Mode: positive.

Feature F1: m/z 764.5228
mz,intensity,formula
91.055,7,C7H7+
92.058,5,
117.071,5,
137.133,6,C10H17+
145.102,7,C11H13+
159.118,5,
161.135,5,
184.076,8,C12H10NO+
239.236,7,C16H31O+
282.283,5,
313.276,7,
314.271,5,
341.308,5,
623.505,100,C41H67O4+
623.588,7,
624.507,62,
625.513,15,
627.535,32,C41H71O4+
Interpretation: The ion is C43H75NO8P+. Likely class: Glycerophospholipids. (p = 0.99). Elutes at 9.3 min.

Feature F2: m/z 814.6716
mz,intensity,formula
87.046,39,
117.094,45,
184.073,55,C5H15NO4P+
186.128,39,C13H16N+
234.176,31,
264.270,100,C18H34N+
265.274,60,
463.228,30,
616.601,73,C41H78NO2+
617.609,37,
618.616,40,C41H80NO2+
634.614,81,C41H80NO3+
635.612,41,C45H79O+
673.512,35,
674.521,37,
796.673,57,
797.662,39,
812.519,62,
Interpretation: Level 4: C47H93NO7P+. Elutes at 10.4 min.

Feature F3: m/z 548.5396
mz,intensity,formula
82.071,10,
121.100,8,C9H13+
252.272,12,
252.316,8,
264.269,100,C18H34N+
265.270,32,
266.278,15,
282.285,18,
283.171,8,
283.280,13,
284.292,8,
297.278,9,C19H37O2+
297.337,8,
332.982,8,
385.261,8,
423.108,8,
513.422,8,
531.542,8,
Interpretation: Cer 18:1;O2/18:0, C36H71NO3, [M+H-H2O]+; ceramide by its class-specific fragments. Elutes at 11.4 min.

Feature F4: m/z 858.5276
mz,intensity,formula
110.024,13,C5H4NO2+
120.965,19,
184.075,15,
200.128,17,C10H18NO3+
206.141,17,
207.999,100,
209.003,15,
262.989,15,
356.217,14,C19H32O6+•
382.305,14,
510.332,14,
651.531,20,C43H71O4+
673.513,59,
754.447,15,C43H65NO8P+
789.511,15,
854.558,17,
856.512,14,
858.530,31,C48H77NO10P+ precursor
Interpretation: Fragments are those of a phosphatidylserine. Mass fits PS 42:9, C48H76NO10P, as [M+H]+. Elutes at 11.4 min.

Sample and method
Source: Mus musculus
Instrument: maXis
Health: healthy
Genotype: germ free
Extract: methanol-water (1:1)
Sex: female
Method: extraction methanol-water (1:1); C18 positive ESI
Study: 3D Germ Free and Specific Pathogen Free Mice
